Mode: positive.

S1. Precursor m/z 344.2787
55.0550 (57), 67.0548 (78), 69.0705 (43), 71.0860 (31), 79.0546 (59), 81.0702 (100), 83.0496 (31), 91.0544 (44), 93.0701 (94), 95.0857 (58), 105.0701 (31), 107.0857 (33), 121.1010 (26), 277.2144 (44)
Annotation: Likely formula C19H34O4 ([M+NH4]+, ion C19H38NO4+). Energy setting: 27.5.
Assigned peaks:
  m/z 55.0550 C4H7+
  m/z 67.0548 C5H7+
  m/z 69.0705 C5H9+
  m/z 71.0860 C5H11+
  m/z 79.0546 C6H7+
  m/z 81.0702 C6H9+
  m/z 83.0496 C5H7O+
  m/z 91.0544 C7H7+
  m/z 93.0701 C7H9+
  m/z 95.0857 C7H11+
  m/z 105.0701 C8H9+
  m/z 107.0857 C8H11+
  m/z 121.1010 C9H13+

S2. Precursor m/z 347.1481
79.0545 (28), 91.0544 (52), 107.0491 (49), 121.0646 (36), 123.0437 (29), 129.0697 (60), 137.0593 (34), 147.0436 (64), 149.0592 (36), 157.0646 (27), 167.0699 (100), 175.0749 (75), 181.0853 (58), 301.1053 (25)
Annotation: The ion is C19H23O6+. Energy setting: 27.5.
Assigned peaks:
  m/z 79.0545 C6H7+
  m/z 91.0544 C7H7+
  m/z 107.0491 C7H7O+
  m/z 121.0646 C8H9O+
  m/z 123.0437 C7H7O2+
  m/z 129.0697 C10H9+
  m/z 137.0593 C8H9O2+
  m/z 147.0436 C9H7O2+
  m/z 149.0592 C9H9O2+
  m/z 157.0646 C11H9O+
  m/z 167.0699 C9H11O3+
  m/z 175.0749 C11H11O2+
  m/z 181.0853 C10H13O3+

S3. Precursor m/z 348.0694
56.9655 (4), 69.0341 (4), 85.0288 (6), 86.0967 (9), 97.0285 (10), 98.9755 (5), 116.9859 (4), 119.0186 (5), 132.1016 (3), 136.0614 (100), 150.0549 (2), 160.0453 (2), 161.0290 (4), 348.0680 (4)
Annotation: adenosine 5'-monophosphate, Nc1ncnc2c1ncn2C1OC(COP(=O)(O)O)C(O)C1O or a close isomer (C10H14N5O7P, [M+H]+). Energy setting: 27.5.
Ranked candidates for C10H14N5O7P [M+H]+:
  adenosine 5'-monophosphate, Nc1ncnc2c1ncn2C1OC(COP(=O)(O)O)C(O)C1O 46%
  2'-Adenylic acid, Nc1ncnc2c1ncn2C1OC(CO)C(O)C1OP(=O)(O)O 21%
  3'-AMP, Nc1ncnc2c1ncn2C1OC(CO)C(OP(=O)(O)O)C1O 21%
  not listed 12%
Assigned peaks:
  m/z 69.0341 C4H5O+
  m/z 85.0288 C4H5O2+
  m/z 86.0967 C5H12N+
  m/z 97.0285 C5H5O2+
  m/z 136.0614 C5H6N5+
  m/z 348.0680 precursor

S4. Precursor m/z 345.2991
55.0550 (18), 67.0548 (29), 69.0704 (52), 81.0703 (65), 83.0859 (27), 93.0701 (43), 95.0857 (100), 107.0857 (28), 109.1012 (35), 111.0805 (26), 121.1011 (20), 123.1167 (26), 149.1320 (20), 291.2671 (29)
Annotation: The ion is C20H41O4+. Energy setting: 27.5.
Assigned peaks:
  m/z 55.0550 C4H7+
  m/z 67.0548 C5H7+
  m/z 69.0704 C5H9+
  m/z 81.0703 C6H9+
  m/z 83.0859 C6H11+
  m/z 93.0701 C7H9+
  m/z 95.0857 C7H11+
  m/z 107.0857 C8H11+
  m/z 109.1012 C8H13+
  m/z 111.0805 C7H11O+
  m/z 121.1011 C9H13+
  m/z 123.1167 C9H15+
  m/z 149.1320 C11H17+
  m/z 291.2671 C20H35O+ loss of 3 H2O

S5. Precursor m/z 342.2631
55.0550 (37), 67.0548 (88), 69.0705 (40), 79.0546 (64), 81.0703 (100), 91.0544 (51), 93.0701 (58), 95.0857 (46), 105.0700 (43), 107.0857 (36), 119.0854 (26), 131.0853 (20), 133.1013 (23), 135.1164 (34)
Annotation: Likely formula C19H32O4 ([M+NH4]+, ion C19H36NO4+). Energy setting: 27.5.
Assigned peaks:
  m/z 55.0550 C4H7+
  m/z 67.0548 C5H7+
  m/z 69.0705 C5H9+
  m/z 79.0546 C6H7+
  m/z 81.0703 C6H9+
  m/z 91.0544 C7H7+
  m/z 93.0701 C7H9+
  m/z 95.0857 C7H11+
  m/z 105.0700 C8H9+
  m/z 107.0857 C8H11+
  m/z 119.0854 C9H11+
  m/z 131.0853 C10H11+
  m/z 133.1013 C10H13+
  m/z 135.1164 C10H15+

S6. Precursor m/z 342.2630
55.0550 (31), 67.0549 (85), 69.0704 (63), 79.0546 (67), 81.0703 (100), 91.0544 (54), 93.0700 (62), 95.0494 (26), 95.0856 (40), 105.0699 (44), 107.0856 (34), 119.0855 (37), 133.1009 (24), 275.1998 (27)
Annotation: Likely formula C19H32O4 ([M+NH4]+, ion C19H36NO4+). Energy setting: 27.5.
Assigned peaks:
  m/z 55.0550 C4H7+
  m/z 67.0549 C5H7+
  m/z 69.0704 C5H9+
  m/z 79.0546 C6H7+
  m/z 81.0703 C6H9+
  m/z 91.0544 C7H7+
  m/z 93.0700 C7H9+
  m/z 95.0494 C6H7O+
  m/z 95.0856 C7H11+
  m/z 105.0699 C8H9+
  m/z 107.0856 C8H11+
  m/z 119.0855 C9H11+
  m/z 133.1009 C10H13+
  m/z 275.1998 C18H27O2+ loss of CH9NO2

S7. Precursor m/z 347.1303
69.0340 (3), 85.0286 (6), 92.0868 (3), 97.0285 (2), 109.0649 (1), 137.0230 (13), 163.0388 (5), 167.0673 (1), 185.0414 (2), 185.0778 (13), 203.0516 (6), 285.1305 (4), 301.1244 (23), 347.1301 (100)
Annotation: Likely formula C13H24O9 ([M+Na]+, ion C13H24NaO9+). Energy setting: 27.5.
Assigned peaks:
  m/z 69.0340 C4H5O+
  m/z 85.0286 C4H5O2+
  m/z 97.0285 C5H5O2+
  m/z 109.0649 C7H9O+
  m/z 137.0230 C7H5O3+
  m/z 163.0388 C9H7O3+
  m/z 167.0673 C7H12NaO3+
  m/z 185.0414 C6H10NaO5+
  m/z 185.0778 C7H14NaO4+
  m/z 203.0516 C6H12NaO6+
  m/z 285.1305 C12H22NaO6+ loss of CH2O3
  m/z 301.1244 C12H22NaO7+ loss of CH2O2
  m/z 347.1301 precursor

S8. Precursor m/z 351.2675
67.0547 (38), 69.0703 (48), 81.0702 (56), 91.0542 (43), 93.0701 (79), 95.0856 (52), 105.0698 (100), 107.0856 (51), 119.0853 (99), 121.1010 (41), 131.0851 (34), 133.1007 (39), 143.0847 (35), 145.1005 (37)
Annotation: The ion is C25H35O+. Energy setting: 27.5.
Assigned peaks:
  m/z 67.0547 C5H7+
  m/z 69.0703 C5H9+
  m/z 81.0702 C6H9+
  m/z 91.0542 C7H7+
  m/z 93.0701 C7H9+
  m/z 95.0856 C7H11+
  m/z 105.0698 C8H9+
  m/z 107.0856 C8H11+
  m/z 119.0853 C9H11+
  m/z 121.1010 C9H13+
  m/z 131.0851 C10H11+
  m/z 133.1007 C10H13+
  m/z 143.0847 C11H11+
  m/z 145.1005 C11H13+

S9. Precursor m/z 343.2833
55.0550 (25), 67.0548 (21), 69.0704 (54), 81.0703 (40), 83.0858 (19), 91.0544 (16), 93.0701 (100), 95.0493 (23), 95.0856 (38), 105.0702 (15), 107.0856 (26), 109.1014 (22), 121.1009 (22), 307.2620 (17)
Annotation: Level 3: related to FA 18:1;O2, with +C2H4 (+28.0313 Da). That gives C20H38O4 ([M+H]+). Reads as C2H4 more (chain two carbons longer, or two methyls). The link is tentative. Energy setting: 27.5.
Assigned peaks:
  m/z 55.0550 C4H7+
  m/z 67.0548 C5H7+
  m/z 69.0704 C5H9+
  m/z 81.0703 C6H9+
  m/z 83.0858 C6H11+
  m/z 91.0544 C7H7+
  m/z 93.0701 C7H9+
  m/z 95.0856 C7H11+
  m/z 105.0702 C8H9+
  m/z 107.0856 C8H11+
  m/z 109.1014 C8H13+
  m/z 121.1009 C9H13+
  m/z 307.2620 C20H35O2+ loss of 2 H2O

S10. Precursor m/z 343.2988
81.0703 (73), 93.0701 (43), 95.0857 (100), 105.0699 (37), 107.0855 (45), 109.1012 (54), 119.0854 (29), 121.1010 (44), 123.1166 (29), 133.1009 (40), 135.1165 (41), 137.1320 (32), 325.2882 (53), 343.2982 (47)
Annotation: The ion is C24H39O+. Energy setting: 27.5.
Assigned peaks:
  m/z 81.0703 C6H9+
  m/z 93.0701 C7H9+
  m/z 95.0857 C7H11+
  m/z 105.0699 C8H9+
  m/z 107.0855 C8H11+
  m/z 109.1012 C8H13+
  m/z 119.0854 C9H11+
  m/z 121.1010 C9H13+
  m/z 123.1166 C9H15+
  m/z 133.1009 C10H13+
  m/z 135.1165 C10H15+
  m/z 137.1320 C10H17+
  m/z 325.2882 C24H37+ loss of H2O
  m/z 343.2982 precursor

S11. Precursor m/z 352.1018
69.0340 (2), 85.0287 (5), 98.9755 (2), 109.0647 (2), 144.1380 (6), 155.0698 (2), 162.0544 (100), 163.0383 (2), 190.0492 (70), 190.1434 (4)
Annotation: Likely formula C16H17NO8 ([M+H]+, ion C16H18NO8+). Energy setting: 27.5.
Assigned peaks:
  m/z 85.0287 C4H5O2+
  m/z 162.0544 C9H8NO2+
  m/z 190.0492 C10H8NO3+

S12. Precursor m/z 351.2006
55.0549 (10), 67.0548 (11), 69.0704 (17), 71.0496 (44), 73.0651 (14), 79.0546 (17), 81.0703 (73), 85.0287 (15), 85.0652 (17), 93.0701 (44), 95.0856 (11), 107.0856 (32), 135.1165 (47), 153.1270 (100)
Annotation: Likely formula C16H30O8 ([M+H]+, ion C16H31O8+). Energy setting: 27.5.
Assigned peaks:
  m/z 55.0549 C4H7+
  m/z 67.0548 C5H7+
  m/z 69.0704 C5H9+
  m/z 71.0496 C4H7O+
  m/z 73.0651 C4H9O+
  m/z 79.0546 C6H7+
  m/z 81.0703 C6H9+
  m/z 85.0287 C4H5O2+
  m/z 85.0652 C5H9O+
  m/z 93.0701 C7H9+
  m/z 95.0856 C7H11+
  m/z 107.0856 C8H11+
  m/z 135.1165 C10H15+
  m/z 153.1270 C10H17O+

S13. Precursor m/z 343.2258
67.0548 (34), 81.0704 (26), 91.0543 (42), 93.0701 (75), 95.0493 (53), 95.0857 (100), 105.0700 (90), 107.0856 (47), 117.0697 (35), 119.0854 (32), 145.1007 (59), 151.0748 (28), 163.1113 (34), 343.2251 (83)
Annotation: The ion is C22H31O3+. Energy setting: 27.5.
Assigned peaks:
  m/z 67.0548 C5H7+
  m/z 81.0704 C6H9+
  m/z 91.0543 C7H7+
  m/z 93.0701 C7H9+
  m/z 95.0493 C6H7O+
  m/z 95.0857 C7H11+
  m/z 105.0700 C8H9+
  m/z 107.0856 C8H11+
  m/z 117.0697 C9H9+
  m/z 119.0854 C9H11+
  m/z 145.1007 C11H13+
  m/z 151.0748 C9H11O2+
  m/z 163.1113 C11H15O+
  m/z 343.2251 precursor

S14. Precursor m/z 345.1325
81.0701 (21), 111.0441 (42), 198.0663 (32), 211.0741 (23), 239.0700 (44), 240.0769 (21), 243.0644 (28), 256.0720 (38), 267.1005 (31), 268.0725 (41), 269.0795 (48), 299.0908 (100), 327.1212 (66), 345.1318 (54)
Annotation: Likely formula C19H20O6 ([M+H]+, ion C19H21O6+). Energy setting: 27.5.
Assigned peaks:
  m/z 81.0701 C6H9+
  m/z 111.0441 C6H7O2+
  m/z 198.0663 C13H10O2+•
  m/z 239.0700 C15H11O3+
  m/z 240.0769 C15H12O3+•
  m/z 243.0644 C14H11O4+
  m/z 256.0720 C15H12O4+•
  m/z 267.1005 C17H15O3+ loss of C2H6O3
  m/z 268.0725 C16H12O4+•
  m/z 299.0908 C17H15O5+ loss of C2H6O
  m/z 327.1212 C19H19O5+ loss of H2O
  m/z 345.1318 precursor

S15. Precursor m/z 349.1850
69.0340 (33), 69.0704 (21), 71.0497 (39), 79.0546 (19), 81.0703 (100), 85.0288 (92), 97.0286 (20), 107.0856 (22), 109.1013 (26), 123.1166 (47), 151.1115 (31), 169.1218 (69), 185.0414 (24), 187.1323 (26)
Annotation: Likely formula C16H28O8 ([M+H]+, ion C16H29O8+). Energy setting: 27.5.
Assigned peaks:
  m/z 69.0340 C4H5O+
  m/z 69.0704 C5H9+
  m/z 71.0497 C4H7O+
  m/z 79.0546 C6H7+
  m/z 81.0703 C6H9+
  m/z 85.0288 C4H5O2+
  m/z 97.0286 C5H5O2+
  m/z 107.0856 C8H11+
  m/z 109.1013 C8H13+
  m/z 123.1166 C9H15+
  m/z 151.1115 C10H15O+
  m/z 169.1218 C10H17O2+
  m/z 187.1323 C10H19O3+

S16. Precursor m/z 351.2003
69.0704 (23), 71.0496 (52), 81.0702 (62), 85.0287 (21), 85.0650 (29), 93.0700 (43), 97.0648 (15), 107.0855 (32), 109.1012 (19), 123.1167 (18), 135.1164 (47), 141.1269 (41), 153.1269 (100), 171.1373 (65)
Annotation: Likely formula C16H30O8 ([M+H]+, ion C16H31O8+). Energy setting: 27.5.
Assigned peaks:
  m/z 69.0704 C5H9+
  m/z 71.0496 C4H7O+
  m/z 81.0702 C6H9+
  m/z 85.0287 C4H5O2+
  m/z 85.0650 C5H9O+
  m/z 93.0700 C7H9+
  m/z 97.0648 C6H9O+
  m/z 107.0855 C8H11+
  m/z 109.1012 C8H13+
  m/z 123.1167 C9H15+
  m/z 135.1164 C10H15+
  m/z 141.1269 C9H17O+
  m/z 153.1269 C10H17O+
  m/z 171.1373 C10H19O2+

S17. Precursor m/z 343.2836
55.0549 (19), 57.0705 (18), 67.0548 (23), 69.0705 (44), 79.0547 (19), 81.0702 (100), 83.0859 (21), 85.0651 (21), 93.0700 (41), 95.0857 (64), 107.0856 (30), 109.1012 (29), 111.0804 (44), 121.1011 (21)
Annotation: Likely formula C20H38O4 ([M+H]+, ion C20H39O4+). Energy setting: 27.5.
Assigned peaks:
  m/z 55.0549 C4H7+
  m/z 57.0705 C4H9+
  m/z 67.0548 C5H7+
  m/z 69.0705 C5H9+
  m/z 79.0547 C6H7+
  m/z 81.0702 C6H9+
  m/z 83.0859 C6H11+
  m/z 85.0651 C5H9O+
  m/z 93.0700 C7H9+
  m/z 95.0857 C7H11+
  m/z 107.0856 C8H11+
  m/z 109.1012 C8H13+
  m/z 111.0804 C7H11O+
  m/z 121.1011 C9H13+

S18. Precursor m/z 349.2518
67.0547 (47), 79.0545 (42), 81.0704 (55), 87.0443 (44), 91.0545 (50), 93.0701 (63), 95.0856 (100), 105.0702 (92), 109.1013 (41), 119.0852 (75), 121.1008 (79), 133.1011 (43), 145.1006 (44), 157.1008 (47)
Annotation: The ion is C25H33O+. Energy setting: 27.5.
Ranked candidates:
  CC(C=O)=CC=CC=C(C)C=CC=C(C)C=CC1C(C)=CC(O)CC1(C)C as [M+H-H2O]+ 9%
  CC(C=O)=CC=CC=C(C)C=CC=C(C)C=CC1C(C)=CC=CC1(C)C as [M+H]+ (in silico) 4%
  CC(C)=CC=CC(C)=CC=CC(C)=CC=CC=C(C)C=CC=C(C)C=O as [M+H]+ (in silico) 3%
  not listed 84%
Assigned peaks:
  m/z 67.0547 C5H7+
  m/z 79.0545 C6H7+
  m/z 81.0704 C6H9+
  m/z 91.0545 C7H7+
  m/z 93.0701 C7H9+
  m/z 95.0856 C7H11+
  m/z 105.0702 C8H9+
  m/z 109.1013 C8H13+
  m/z 119.0852 C9H11+
  m/z 121.1008 C9H13+
  m/z 133.1011 C10H13+
  m/z 145.1006 C11H13+
  m/z 157.1008 C12H13+

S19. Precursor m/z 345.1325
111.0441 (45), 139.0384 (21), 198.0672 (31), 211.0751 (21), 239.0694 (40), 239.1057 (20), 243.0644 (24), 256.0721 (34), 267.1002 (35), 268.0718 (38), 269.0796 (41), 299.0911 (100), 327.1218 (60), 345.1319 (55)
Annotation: Likely formula C19H20O6 ([M+H]+, ion C19H21O6+). Likely class: 2-arylbenzofuran flavonoids. Energy setting: 27.5.
Assigned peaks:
  m/z 111.0441 C6H7O2+
  m/z 139.0384 C7H7O3+
  m/z 198.0672 C13H10O2+•
  m/z 211.0751 C14H11O2+
  m/z 239.0694 C15H11O3+
  m/z 239.1057 C16H15O2+
  m/z 243.0644 C14H11O4+
  m/z 256.0721 C15H12O4+•
  m/z 268.0718 C16H12O4+•
  m/z 269.0796 C16H13O4+ loss of C3H8O2
  m/z 299.0911 C17H15O5+ loss of C2H6O
  m/z 327.1218 C19H19O5+ loss of H2O
  m/z 345.1319 precursor

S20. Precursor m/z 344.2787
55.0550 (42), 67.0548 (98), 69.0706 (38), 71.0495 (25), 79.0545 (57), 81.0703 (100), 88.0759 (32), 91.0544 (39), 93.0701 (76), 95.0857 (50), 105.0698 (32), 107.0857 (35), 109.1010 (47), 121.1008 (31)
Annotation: The ion is C19H38NO4+. Energy setting: 27.5.
Assigned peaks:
  m/z 55.0550 C4H7+
  m/z 67.0548 C5H7+
  m/z 69.0706 C5H9+
  m/z 71.0495 C4H7O+
  m/z 79.0545 C6H7+
  m/z 81.0703 C6H9+
  m/z 91.0544 C7H7+
  m/z 93.0701 C7H9+
  m/z 95.0857 C7H11+
  m/z 105.0698 C8H9+
  m/z 107.0857 C8H11+
  m/z 109.1010 C8H13+
  m/z 121.1008 C9H13+

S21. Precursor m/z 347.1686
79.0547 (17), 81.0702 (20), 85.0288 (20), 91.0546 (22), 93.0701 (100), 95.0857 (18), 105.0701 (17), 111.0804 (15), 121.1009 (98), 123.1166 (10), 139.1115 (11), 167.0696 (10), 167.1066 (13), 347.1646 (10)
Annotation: Likely formula C16H26O8 ([M+H]+, ion C16H27O8+). Energy setting: 27.5.
Assigned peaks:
  m/z 79.0547 C6H7+
  m/z 81.0702 C6H9+
  m/z 85.0288 C4H5O2+
  m/z 91.0546 C7H7+
  m/z 93.0701 C7H9+
  m/z 95.0857 C7H11+
  m/z 105.0701 C8H9+
  m/z 111.0804 C7H11O+
  m/z 121.1009 C9H13+
  m/z 123.1166 C9H15+
  m/z 139.1115 C9H15O+
  m/z 167.0696 C9H11O3+
  m/z 167.1066 C10H15O2+

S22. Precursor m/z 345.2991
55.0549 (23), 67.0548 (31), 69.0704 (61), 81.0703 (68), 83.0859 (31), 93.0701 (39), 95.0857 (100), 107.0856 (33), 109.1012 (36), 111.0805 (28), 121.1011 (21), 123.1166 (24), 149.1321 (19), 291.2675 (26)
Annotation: The ion is C20H41O4+. Energy setting: 27.5.
Assigned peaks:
  m/z 55.0549 C4H7+
  m/z 67.0548 C5H7+
  m/z 69.0704 C5H9+
  m/z 81.0703 C6H9+
  m/z 83.0859 C6H11+
  m/z 93.0701 C7H9+
  m/z 95.0857 C7H11+
  m/z 107.0856 C8H11+
  m/z 109.1012 C8H13+
  m/z 111.0805 C7H11O+
  m/z 121.1011 C9H13+
  m/z 123.1166 C9H15+
  m/z 149.1321 C11H17+
  m/z 291.2675 C20H35O+ loss of 3 H2O

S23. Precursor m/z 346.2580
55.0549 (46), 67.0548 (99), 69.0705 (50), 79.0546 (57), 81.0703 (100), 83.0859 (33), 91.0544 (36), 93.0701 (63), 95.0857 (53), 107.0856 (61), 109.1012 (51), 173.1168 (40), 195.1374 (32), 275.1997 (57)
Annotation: Likely formula C18H32O5 ([M+NH4]+, ion C18H36NO5+). Energy setting: 27.5.
Assigned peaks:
  m/z 55.0549 C4H7+
  m/z 67.0548 C5H7+
  m/z 69.0705 C5H9+
  m/z 79.0546 C6H7+
  m/z 81.0703 C6H9+
  m/z 83.0859 C6H11+
  m/z 91.0544 C7H7+
  m/z 93.0701 C7H9+
  m/z 95.0857 C7H11+
  m/z 107.0856 C8H11+
  m/z 109.1012 C8H13+
  m/z 173.1168 C9H17O3+
  m/z 275.1997 C18H27O2+ loss of H9NO3

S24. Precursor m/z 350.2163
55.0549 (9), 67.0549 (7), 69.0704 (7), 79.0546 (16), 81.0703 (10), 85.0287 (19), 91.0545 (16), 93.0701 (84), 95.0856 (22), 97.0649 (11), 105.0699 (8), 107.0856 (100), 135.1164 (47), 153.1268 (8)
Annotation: Likely formula C16H28O7 ([M+NH4]+, ion C16H32NO7+). Energy setting: 27.5.
Ranked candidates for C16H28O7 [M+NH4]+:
  CC(C)C1(OC2OC(CO)C(O)C(O)C2O)CC=C(CO)CC1 5%
  CC(C)=CCC(O)C(C)=CCOC1OC(CO)C(O)C(O)C1O 5%
  not listed 90%
Assigned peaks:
  m/z 55.0549 C4H7+
  m/z 67.0549 C5H7+
  m/z 69.0704 C5H9+
  m/z 79.0546 C6H7+
  m/z 81.0703 C6H9+
  m/z 85.0287 C4H5O2+
  m/z 91.0545 C7H7+
  m/z 93.0701 C7H9+
  m/z 95.0856 C7H11+
  m/z 97.0649 C6H9O+
  m/z 105.0699 C8H9+
  m/z 107.0856 C8H11+
  m/z 135.1164 C10H15+
  m/z 153.1268 C10H17O+

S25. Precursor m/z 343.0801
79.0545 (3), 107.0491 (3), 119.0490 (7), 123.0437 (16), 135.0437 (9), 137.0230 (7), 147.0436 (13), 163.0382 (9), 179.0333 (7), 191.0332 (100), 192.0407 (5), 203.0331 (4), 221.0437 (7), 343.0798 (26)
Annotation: Likely formula C18H14O7 ([M+H]+, ion C18H15O7+). Energy setting: 27.5.
Ranked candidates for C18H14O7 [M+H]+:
  O=c1ccc2c(O)cc3c(c2o1)CC(O)C(c1ccc(O)c(O)c1)O3 14%
  Phyllocoumarin, O=c1ccc2c3c(c(O)cc2o1)CC(O)C(c1ccc(O)c(O)c1)O3 10%
  not listed 76%
Assigned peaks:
  m/z 119.0490 C8H7O+
  m/z 123.0437 C7H7O2+
  m/z 135.0437 C8H7O2+
  m/z 137.0230 C7H5O3+
  m/z 147.0436 C9H7O2+
  m/z 163.0382 C9H7O3+
  m/z 179.0333 C9H7O4+
  m/z 191.0332 C10H7O4+
  m/z 221.0437 C11H9O5+
  m/z 343.0798 precursor

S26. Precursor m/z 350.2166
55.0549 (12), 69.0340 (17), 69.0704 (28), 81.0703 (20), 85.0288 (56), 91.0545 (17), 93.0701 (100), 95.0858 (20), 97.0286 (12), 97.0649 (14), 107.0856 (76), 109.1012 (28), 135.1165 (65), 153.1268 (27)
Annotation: Likely formula C16H28O7 ([M+NH4]+, ion C16H32NO7+). Energy setting: 27.5.
Ranked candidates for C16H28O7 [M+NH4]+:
  CC(C)C1(OC2OC(CO)C(O)C(O)C2O)CC=C(CO)CC1 5%
  CC(C)=CCC(O)C(C)=CCOC1OC(CO)C(O)C(O)C1O 5%
  not listed 90%
Assigned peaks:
  m/z 55.0549 C4H7+
  m/z 69.0340 C4H5O+
  m/z 69.0704 C5H9+
  m/z 81.0703 C6H9+
  m/z 85.0288 C4H5O2+
  m/z 91.0545 C7H7+
  m/z 93.0701 C7H9+
  m/z 95.0858 C7H11+
  m/z 97.0286 C5H5O2+
  m/z 97.0649 C6H9O+
  m/z 107.0856 C8H11+
  m/z 109.1012 C8H13+
  m/z 135.1165 C10H15+
  m/z 153.1268 C10H17O+

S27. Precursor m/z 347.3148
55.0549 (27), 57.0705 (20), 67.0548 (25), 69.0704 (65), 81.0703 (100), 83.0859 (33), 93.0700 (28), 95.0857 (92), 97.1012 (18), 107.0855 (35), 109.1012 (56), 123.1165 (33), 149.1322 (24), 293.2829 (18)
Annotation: Likely formula C20H42O4 ([M+H]+, ion C20H43O4+). Energy setting: 27.5.
Assigned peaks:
  m/z 55.0549 C4H7+
  m/z 57.0705 C4H9+
  m/z 67.0548 C5H7+
  m/z 69.0704 C5H9+
  m/z 81.0703 C6H9+
  m/z 83.0859 C6H11+
  m/z 93.0700 C7H9+
  m/z 95.0857 C7H11+
  m/z 97.1012 C7H13+
  m/z 107.0855 C8H11+
  m/z 109.1012 C8H13+
  m/z 123.1165 C9H15+
  m/z 149.1322 C11H17+
  m/z 293.2829 C20H37O+ loss of 3 H2O

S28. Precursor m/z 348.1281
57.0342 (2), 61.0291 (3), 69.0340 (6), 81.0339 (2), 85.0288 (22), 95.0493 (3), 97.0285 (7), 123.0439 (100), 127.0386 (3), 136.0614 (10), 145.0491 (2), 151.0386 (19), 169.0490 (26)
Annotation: Likely formula C14H18O9 ([M+NH4]+, ion C14H22NO9+). Energy setting: 27.5.
Ranked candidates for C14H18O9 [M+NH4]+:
  O=C(O)Cc1ccc(O)cc1OC1OC(CO)C(O)C(O)C1O 44%
  Phenylacetic acid + 2O, O-Hex, O=C(O)Cc1cc(O)ccc1OC1OC(CO)C(O)C(O)C1O 17%
  O=C(O)Cc1ccc(O)c(OC2OC(CO)C(O)C(O)C2O)c1 5%
  not listed 34%
Assigned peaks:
  m/z 69.0340 C4H5O+
  m/z 85.0288 C4H5O2+
  m/z 97.0285 C5H5O2+
  m/z 123.0439 C7H7O2+
  m/z 151.0386 C8H7O3+
  m/z 169.0490 C8H9O4+

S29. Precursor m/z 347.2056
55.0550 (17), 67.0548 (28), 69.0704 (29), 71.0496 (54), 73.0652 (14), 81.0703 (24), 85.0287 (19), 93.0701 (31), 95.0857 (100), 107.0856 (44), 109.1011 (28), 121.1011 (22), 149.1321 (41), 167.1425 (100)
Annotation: The ion is C17H31O7+. Energy setting: 27.5.
Assigned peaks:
  m/z 55.0550 C4H7+
  m/z 67.0548 C5H7+
  m/z 69.0704 C5H9+
  m/z 71.0496 C4H7O+
  m/z 73.0652 C4H9O+
  m/z 81.0703 C6H9+
  m/z 85.0287 C4H5O2+
  m/z 93.0701 C7H9+
  m/z 95.0857 C7H11+
  m/z 107.0856 C8H11+
  m/z 109.1011 C8H13+
  m/z 121.1011 C9H13+
  m/z 149.1321 C11H17+
  m/z 167.1425 C11H19O+

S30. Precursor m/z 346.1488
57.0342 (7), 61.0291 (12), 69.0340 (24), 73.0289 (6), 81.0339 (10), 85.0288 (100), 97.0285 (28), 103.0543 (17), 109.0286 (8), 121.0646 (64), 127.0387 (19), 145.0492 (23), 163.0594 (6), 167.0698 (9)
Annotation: Likely formula C15H20O8 ([M+NH4]+, ion C15H24NO8+). Energy setting: 27.5.
Ranked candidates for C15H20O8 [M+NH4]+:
  3-phenyllactyl-glucose, O=C(OC1OC(CO)C(O)C(O)C1O)C(O)Cc1ccccc1 14%
  O=C(O)C(Cc1ccccc1)OC1OC(CO)C(O)C(O)C1O (in silico) 6%
  O=C(O)C(COC1OC(CO)C(O)C(O)C1O)c1ccccc1 3%
  not listed 77%
Assigned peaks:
  m/z 57.0342 C3H5O+
  m/z 61.0291 C2H5O2+
  m/z 69.0340 C4H5O+
  m/z 73.0289 C3H5O2+
  m/z 81.0339 C5H5O+
  m/z 85.0288 C4H5O2+
  m/z 97.0285 C5H5O2+
  m/z 103.0543 C8H7+
  m/z 109.0286 C6H5O2+
  m/z 121.0646 C8H9O+
  m/z 127.0387 C6H7O3+
  m/z 145.0492 C6H9O4+
  m/z 163.0594 C6H11O5+
  m/z 167.0698 C9H11O3+

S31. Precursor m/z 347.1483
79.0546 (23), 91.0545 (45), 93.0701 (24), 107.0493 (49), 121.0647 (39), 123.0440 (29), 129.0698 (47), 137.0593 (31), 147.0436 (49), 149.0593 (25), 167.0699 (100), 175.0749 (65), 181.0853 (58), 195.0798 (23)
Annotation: The ion is C19H23O6+. Energy setting: 27.5.
Assigned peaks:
  m/z 79.0546 C6H7+
  m/z 91.0545 C7H7+
  m/z 93.0701 C7H9+
  m/z 107.0493 C7H7O+
  m/z 121.0647 C8H9O+
  m/z 123.0440 C7H7O2+
  m/z 129.0698 C10H9+
  m/z 137.0593 C8H9O2+
  m/z 147.0436 C9H7O2+
  m/z 149.0593 C9H9O2+
  m/z 167.0699 C9H11O3+
  m/z 175.0749 C11H11O2+
  m/z 181.0853 C10H13O3+
  m/z 195.0798 C14H11O+

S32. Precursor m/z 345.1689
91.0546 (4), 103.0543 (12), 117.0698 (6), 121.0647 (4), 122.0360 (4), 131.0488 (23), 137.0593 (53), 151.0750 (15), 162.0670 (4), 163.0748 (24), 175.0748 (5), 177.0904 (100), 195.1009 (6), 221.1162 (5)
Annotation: The ion is C20H25O5+. Energy setting: 27.5.
Assigned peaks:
  m/z 91.0546 C7H7+
  m/z 103.0543 C8H7+
  m/z 117.0698 C9H9+
  m/z 131.0488 C9H7O+
  m/z 137.0593 C8H9O2+
  m/z 151.0750 C9H11O2+
  m/z 163.0748 C10H11O2+
  m/z 175.0748 C11H11O2+
  m/z 177.0904 C11H13O2+
  m/z 195.1009 C11H15O3+
  m/z 221.1162 C13H17O3+

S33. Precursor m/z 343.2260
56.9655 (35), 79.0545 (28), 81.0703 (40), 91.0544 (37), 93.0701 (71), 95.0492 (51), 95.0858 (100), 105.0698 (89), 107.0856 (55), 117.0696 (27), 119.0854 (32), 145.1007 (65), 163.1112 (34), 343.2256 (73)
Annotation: The ion is C22H31O3+. Energy setting: 27.5.
Assigned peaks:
  m/z 79.0545 C6H7+
  m/z 81.0703 C6H9+
  m/z 91.0544 C7H7+
  m/z 93.0701 C7H9+
  m/z 95.0492 C6H7O+
  m/z 95.0858 C7H11+
  m/z 105.0698 C8H9+
  m/z 107.0856 C8H11+
  m/z 117.0696 C9H9+
  m/z 119.0854 C9H11+
  m/z 145.1007 C11H13+
  m/z 163.1112 C11H15O+
  m/z 343.2256 precursor

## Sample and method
Organism listed for the study: Nerium oleander
MS platform: Q Exactive
Data set: Reference metabolome of Nerium oleander, several tissues, redundant spectra removed
